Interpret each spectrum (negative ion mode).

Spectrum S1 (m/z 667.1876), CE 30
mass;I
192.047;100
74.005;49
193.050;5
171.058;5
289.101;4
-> Composition C32H35N4O8S2-; not identified further. tR 622 s.
Fragment ions: 192.047 C10H10NOS- | 171.058 C7H11N2OS-
Candidates for C16H18N2O4S [2M-H]-, with the chance of each: Penicillin G, CC1(C)SC2C(NC(=O)Cc3ccccc3)C(=O)N2C1C(=O)O: 0.30 | benzylpenillic acid, CC1(C)SC2C(C(=O)O)N=C(Cc3ccccc3)N2C1C(=O)O: 0.03 | something else: 0.67

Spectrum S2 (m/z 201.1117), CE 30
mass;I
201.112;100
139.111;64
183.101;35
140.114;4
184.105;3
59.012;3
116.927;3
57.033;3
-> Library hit: Sebacic acid; C10H18O4; [M-H]-; O=C(O)CCCCCCCCC(=O)O. Lipid shorthand: FA 10:1;O2. tR 595 s.
Fragment ions: 201.112 C10H17O4- (precursor) | 183.101 C10H15O3- loss of H2O | 139.111 C9H15O- loss of CH2O3

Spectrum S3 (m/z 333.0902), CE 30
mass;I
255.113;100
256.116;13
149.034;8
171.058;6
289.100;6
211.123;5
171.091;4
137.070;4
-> C16H17N2O4S-; most likely C16H18N2O4S as [M-H]-. No structure assigned. tR 573 s.
Fragment ions: 289.100 C15H17N2O2S- loss of CO2 | 255.113 C15H15N2O2- loss of CH2O2S | 211.123 C14H15N2- loss of C2H2O4S | 171.091 C11H11N2- loss of C5H6O4S | 171.058 C7H11N2OS- loss of C9H6O3 | 149.034 C7H5N2O2- loss of C9H12O2S
Candidates for C16H18N2O4S [M-H]-, with the chance of each: benzylpenicillenic acid, CC(C)(S)C(NC=C1N=C(Cc2ccccc2)OC1=O)C(=O)O: 0.35 | Penicillin G, CC1(C)SC2C(NC(=O)Cc3ccccc3)C(=O)N2C1C(=O)O: 0.19 | benzylpenillic acid, CC1(C)SC2C(C(=O)O)N=C(Cc3ccccc3)N2C1C(=O)O: 0.06 | CC1(C)SC(C2N=C(Cc3ccccc3)OC2=O)NC1C(=O)O: 0.04 | something else: 0.36

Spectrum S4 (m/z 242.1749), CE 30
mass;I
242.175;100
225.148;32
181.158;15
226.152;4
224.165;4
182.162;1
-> Composition C13H24NO3-; not identified further. tR 627 s.
Fragment ions: 242.175 C13H24NO3- (precursor) | 225.148 C13H21O3- loss of NH3 | 224.165 C13H22NO2- loss of H2O | 181.158 C12H21O- loss of CH3NO2

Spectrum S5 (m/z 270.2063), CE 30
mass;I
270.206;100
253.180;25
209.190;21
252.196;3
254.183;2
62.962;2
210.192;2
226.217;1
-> C15H28NO3-; most likely C15H29NO3 as [M-H]-. No structure assigned. tR 665 s.
Fragment ions: 270.206 C15H28NO3- (precursor) | 253.180 C15H25O3- loss of NH3 | 252.196 C15H26NO2- loss of H2O | 226.217 C14H28NO- loss of CO2 | 209.190 C14H25O- loss of CH3NO2
Candidates for C15H29NO3 [M-H]-, with the chance of each: 15-amino-15-oxopentadecanoic acid, NC(=O)CCCCCCCCCCCCCC(=O)O (in silico): 0.20 | something else: 0.80

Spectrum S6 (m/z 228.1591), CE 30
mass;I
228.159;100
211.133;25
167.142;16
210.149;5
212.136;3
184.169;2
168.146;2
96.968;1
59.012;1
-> C12H22NO3-; most likely C12H23NO3 as [M-H]-. No structure assigned. tR 600 s.
Fragment ions: 228.159 C12H22NO3- (precursor) | 211.133 C12H19O3- loss of NH3 | 210.149 C12H20NO2- loss of H2O | 184.169 C11H22NO- loss of CO2 | 167.142 C11H19O- loss of CH3NO2
Candidates for C12H23NO3 [M-H]-, with the chance of each: 12-amino-12-oxododecanoic acid, NC(=O)CCCCCCCCCCC(=O)O (in silico): 0.12 | something else: 0.88

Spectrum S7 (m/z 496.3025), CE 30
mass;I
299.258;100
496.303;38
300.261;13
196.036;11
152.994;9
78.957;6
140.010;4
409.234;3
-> Composition C23H47NO8P-; not identified further. Likely class: Glycerophospholipids. tR 683 s.
Fragment ions: 496.303 C23H47NO8P- (precursor) | 299.258 C18H35O3- loss of C5H12NO5P | 196.036 C5H11NO5P- | 152.994 C3H6O5P-

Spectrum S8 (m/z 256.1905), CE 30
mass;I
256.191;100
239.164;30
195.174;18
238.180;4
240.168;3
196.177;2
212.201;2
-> C14H26NO3-; most likely C14H27NO3 as [M-H]-. No structure assigned. tR 646 s.
Fragment ions: 256.191 C14H26NO3- (precursor) | 239.164 C14H23O3- loss of NH3 | 238.180 C14H24NO2- loss of H2O | 212.201 C13H26NO- loss of CO2 | 195.174 C13H23O- loss of CH3NO2
Candidates for C14H27NO3 [M-H]-, with the chance of each: 14-amino-14-oxotetradecanoic acid, NC(=O)CCCCCCCCCCCCC(=O)O (in silico): 0.20 | something else: 0.80

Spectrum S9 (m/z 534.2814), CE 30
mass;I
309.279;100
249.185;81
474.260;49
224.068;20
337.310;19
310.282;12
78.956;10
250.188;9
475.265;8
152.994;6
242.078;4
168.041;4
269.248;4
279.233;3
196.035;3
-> lysophosphatidylcholine; LPC 16:3; C24H44NO7P; [M+HCOO]-. Double-bond position and branching are not determined. tR 676 s.
Fragment ions: 474.260 C23H41NO7P- loss of C2H4O2 | 249.185 C16H25O2- | 242.078 C7H17NO6P- | 224.068 C7H15NO5P- | 152.994 C3H6O5P-

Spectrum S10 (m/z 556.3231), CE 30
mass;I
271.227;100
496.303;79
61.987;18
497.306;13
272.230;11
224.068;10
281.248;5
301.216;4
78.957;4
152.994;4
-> Composition C25H51NO10P-; not identified further. tR 656 s.
Fragment ions: 496.303 C23H47NO8P- loss of C2H4O2 | 281.248 C18H33O2- | 271.227 C16H31O3- | 224.068 C7H15NO5P-

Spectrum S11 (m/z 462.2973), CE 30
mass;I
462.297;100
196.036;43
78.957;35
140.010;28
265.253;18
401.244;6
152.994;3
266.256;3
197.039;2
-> Composition C23H45NO6P-; not identified further. tR 660 s.
Fragment ions: 462.297 C23H45NO6P- (precursor) | 401.244 C21H38O5P- loss of C2H7NO | 265.253 C18H33O- loss of C5H12NO5P | 196.036 C5H11NO5P- | 152.994 C3H6O5P- | 140.010 C2H7NO4P-

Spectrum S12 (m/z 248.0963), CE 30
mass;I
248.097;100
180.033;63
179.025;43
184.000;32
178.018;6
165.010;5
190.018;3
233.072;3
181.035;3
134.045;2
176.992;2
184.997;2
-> C11H14N5S-; most likely C11H15N5S as [M-H]-. No structure assigned. tR 631 s.
Fragment ions: 248.097 C11H14N5S- (precursor) | 190.018 C7H4N5S- loss of C4H10 | 180.033 C6H6N5S- loss of C5H8 | 179.025 C6H5N5S-• | 178.018 C6H4N5S- loss of C5H10
Candidates for C11H15N5S [M-H]-, with the chance of each: N-(3-methylbut-2-enyl)-2-methylsulfanyl-7H-purin-6-amine, CSc1nc(NCC=C(C)C)c2[nH]cnc2n1: 0.43 | N-(3-methylbut-2-enyl)-8-methylsulfanyl-7H-purin-6-amine, CSc1nc2ncnc(NCC=C(C)C)c2[nH]1: 0.09 | something else: 0.48

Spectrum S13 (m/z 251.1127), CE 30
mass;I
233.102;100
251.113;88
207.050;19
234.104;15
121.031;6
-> Composition C10H19O7-; not identified further. Possibly formed in the source. tR 659 s.
Fragment ions: 251.113 C10H19O7- (precursor) | 233.102 C10H17O6- loss of H2O | 207.050 C7H11O7- loss of C3H8

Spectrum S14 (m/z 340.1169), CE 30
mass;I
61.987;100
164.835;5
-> No annotation. tR 508 s.

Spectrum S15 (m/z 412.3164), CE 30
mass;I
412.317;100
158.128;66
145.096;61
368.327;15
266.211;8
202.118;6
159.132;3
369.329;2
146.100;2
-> C22H42N3O4-; most likely C22H43N3O4 as [M-H]-. No structure assigned. Likely class: Carboxylic acids and derivatives. tR 627 s.
Fragment ions: 412.317 C22H42N3O4- (precursor) | 368.327 C21H42N3O2- loss of CO2 | 266.211 C16H28NO2- loss of C6H14N2O2 | 202.118 C8H16N3O3- | 158.128 C7H16N3O- | 145.096 C6H13N2O2-
Candidates for C22H43N3O4 [M-H]-, with the chance of each: CCCCCCCCCCCCCC(=O)NCC(=O)NC(CCCCN)C(=O)O (in silico): 0.17 | CC(C)CCCCCCCCCCC(=O)NCC(=O)NC(CCCCN)C(=O)O (in silico): 0.03 | something else: 0.80

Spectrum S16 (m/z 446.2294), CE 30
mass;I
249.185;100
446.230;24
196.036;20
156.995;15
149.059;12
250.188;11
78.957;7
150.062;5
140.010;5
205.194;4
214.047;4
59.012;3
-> Level 3: LPE 16:3 | C21H38NO7P | [M-H]-. Double-bond position and branching are not determined. tR 673 s.
Fragment ions: 446.230 C21H37NO7P- (precursor) | 249.185 C16H25O2- loss of C5H12NO5P | 214.047 C5H13NO6P- | 205.194 C15H25- | 196.036 C5H11NO5P- | 149.059 C9H9O2-

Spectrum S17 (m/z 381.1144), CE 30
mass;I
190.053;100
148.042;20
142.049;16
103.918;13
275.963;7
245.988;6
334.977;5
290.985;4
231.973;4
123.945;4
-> [2M-H]-, C7H13NO3S, CSCCC(N=C(C)O)C(=O)O, N-acetyl-dl-methionine [level 2]. tR 513 s.
Fragment ions: 190.053 C7H12NO3S- loss of C7H13NO3S | 148.042 C5H10NO2S- | 142.049 C6H8NO3- from *CCC(N=C(C)O)C(=O)O

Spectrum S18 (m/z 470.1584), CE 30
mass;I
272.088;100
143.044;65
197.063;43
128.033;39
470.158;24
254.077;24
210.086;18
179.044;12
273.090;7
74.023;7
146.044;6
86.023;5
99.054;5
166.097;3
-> Composition C20H28N3O8S-; not identified further. tR 545 s.
Fragment ions: 470.158 C20H28N3O8S- (precursor) | 272.088 C10H14N3O6- loss of C10H14O2S | 254.077 C10H12N3O5- | 210.086 C9H12N3O3- | 197.063 C10H13O2S- | 179.044 C8H7N2O3- | 143.044 C5H7N2O3-

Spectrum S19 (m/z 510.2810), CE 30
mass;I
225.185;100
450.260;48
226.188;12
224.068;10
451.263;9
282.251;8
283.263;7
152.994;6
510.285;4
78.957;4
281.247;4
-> Lipid: LPC 14:1 (C22H44NO7P, [M+HCOO]-). Double-bond position and branching are not determined. tR 669 s.
Fragment ions: 510.285 C23H45NO9P- (precursor) | 450.260 C21H41NO7P- loss of C2H4O2 | 225.185 C14H25O2- | 224.068 C7H15NO5P- | 152.994 C3H6O5P-

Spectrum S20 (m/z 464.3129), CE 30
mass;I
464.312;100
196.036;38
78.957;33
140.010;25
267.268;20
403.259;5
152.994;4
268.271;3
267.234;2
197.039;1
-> Composition C23H47NO6P-; not identified further. tR 638 s.
Fragment ions: 464.312 C23H47NO6P- (precursor) | 403.259 C21H40O5P- loss of C2H7NO | 267.268 C18H35O- loss of C5H12NO5P | 196.036 C5H11NO5P- | 152.994 C3H6O5P- | 140.010 C2H7NO4P-

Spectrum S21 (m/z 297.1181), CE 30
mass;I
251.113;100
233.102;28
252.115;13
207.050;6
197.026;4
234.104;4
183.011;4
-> Composition C11H21O9-; not identified further. This ion alone may not settle the call. tR 658 s.
Fragment ions: 251.113 C10H19O7- loss of CH2O2 | 233.102 C10H17O6- loss of CH2O2 + H2O | 207.050 C7H11O7- loss of C4H10O2

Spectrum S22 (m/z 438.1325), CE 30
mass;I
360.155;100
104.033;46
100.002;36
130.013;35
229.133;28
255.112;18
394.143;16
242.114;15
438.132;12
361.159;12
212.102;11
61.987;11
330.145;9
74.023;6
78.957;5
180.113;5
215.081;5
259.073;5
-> Composition C19H24N3O7S-; not identified further. tR 551 s.
Fragment ions: 438.132 C19H24N3O7S- (precursor) | 394.143 C18H24N3O5S- loss of CO2 | 360.155 C18H22N3O5- loss of CH2O2S | 255.112 C15H15N2O2- loss of C4H9NO5S | 242.114 C10H16N3O4- loss of C9H8O3S | 229.133 C14H17N2O- | 215.081 C12H11N2O2- | 212.102 C9H14N3O3- | 180.113 C9H14N3O-

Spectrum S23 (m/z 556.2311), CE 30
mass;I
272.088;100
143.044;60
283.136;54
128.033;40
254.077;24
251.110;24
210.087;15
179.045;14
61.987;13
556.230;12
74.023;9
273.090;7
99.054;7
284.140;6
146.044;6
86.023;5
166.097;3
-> Composition C25H38N3O9S-; not identified further. tR 593 s.
Fragment ions: 556.230 C25H38N3O9S- (precursor) | 283.136 C15H23O3S- | 272.088 C10H14N3O6- | 254.077 C10H12N3O5- | 251.110 C14H19O2S- | 210.087 C9H12N3O3- | 179.045 C8H7N2O3- | 146.044 C5H8NO4- | 143.044 C5H7N2O3-

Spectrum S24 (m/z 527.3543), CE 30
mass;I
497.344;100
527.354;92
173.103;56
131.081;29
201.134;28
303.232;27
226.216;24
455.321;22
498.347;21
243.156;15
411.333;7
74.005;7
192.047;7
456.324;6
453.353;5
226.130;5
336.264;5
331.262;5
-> C25H47N6O6-; most likely C25H48N6O6 as [M-H]-. No structure assigned. tR 623 s.
Fragment ions: 527.354 C25H47N6O6- (precursor) | 497.344 C24H45N6O5- loss of CH2O | 455.321 C23H43N4O5- loss of C2H4N2O | 453.353 C23H45N6O3- loss of C2H2O3 | 336.264 C19H34N3O2- loss of C6H13N3O4 | 303.232 C20H31O2- | 243.156 C9H19N6O2- | 226.216 C14H28NO- | 226.130 C9H16N5O2- | 201.134 C8H17N4O2- | 173.103 C6H13N4O2-
Candidates for C25H48N6O6 [M-H]-, with the chance of each: CCCCCCCCCCCCCC(=O)NC(CO)C(=O)NCC(=O)NC(CCCNC(=N)N)C(=O)O (in silico): 0.08 | CCCCCCCCCCCCCC(=O)NCC(=O)NC(CO)C(=O)NC(CCCNC(=N)N)C(=O)O (in silico): 0.08 | something else: 0.84

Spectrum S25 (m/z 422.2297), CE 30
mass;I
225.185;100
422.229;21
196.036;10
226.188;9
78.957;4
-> [M-H]- of LPE 14:1, C19H38NO7P (rule-based lipid annotation). tR 667 s.
Fragment ions: 422.229 C19H37NO7P- (precursor) | 225.185 C14H25O2- loss of C5H12NO5P | 196.036 C5H11NO5P-

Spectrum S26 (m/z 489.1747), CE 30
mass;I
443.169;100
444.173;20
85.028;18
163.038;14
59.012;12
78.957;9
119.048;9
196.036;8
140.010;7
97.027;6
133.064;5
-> Composition C25H29O10-; not identified further. tR 640 s.
Fragment ions: 443.169 C24H27O8- loss of CH2O2 | 163.038 C9H7O3-

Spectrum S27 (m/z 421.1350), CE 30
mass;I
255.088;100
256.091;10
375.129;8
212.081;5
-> Composition C18H21N4O8-; not identified further. Likely class: Pteridines and derivatives. tR 507 s.
Fragment ions: 375.129 C17H19N4O6- loss of CH2O2 | 255.088 C13H11N4O2- loss of C5H10O6 | 212.081 C12H10N3O-

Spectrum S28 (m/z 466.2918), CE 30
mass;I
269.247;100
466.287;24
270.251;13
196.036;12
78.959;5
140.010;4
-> Fragments are those of a lysophosphatidylethanolamine. Mass fits LPE 17:0, C22H46NO7P, as [M-H]-. tR 667 s.
Fragment ions: 466.287 C22H45NO7P- (precursor) | 269.247 C17H33O2- loss of C5H12NO5P | 196.036 C5H11NO5P- | 78.959 O3P-

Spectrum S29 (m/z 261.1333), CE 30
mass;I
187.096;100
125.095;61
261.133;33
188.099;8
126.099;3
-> Best ion formula, uncertain: C12H21O6-. tR 551 s.
Fragment ions: 261.133 C12H21O6- (precursor) | 187.096 C9H15O4- loss of C3H6O2

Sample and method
Organism: Homo sapiens
Study design: Human colorectal cancer RKO cells stably expressing negative control or SIRT3-targeting shRNA were compared by untargeted metabolomics. Cells were treated with nicotinamide and deprived of pyruvate for 72 h to study how SIRT3 affects cell metabolism.
Genotype: wild type (negative control shRNA)
Treatment: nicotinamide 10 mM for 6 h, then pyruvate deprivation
Strain: RKO
Material: colorectal cancer cells
Time: 72 h pyruvate deprivation
Method: negative mode, HSS T3 reversed phase
Project: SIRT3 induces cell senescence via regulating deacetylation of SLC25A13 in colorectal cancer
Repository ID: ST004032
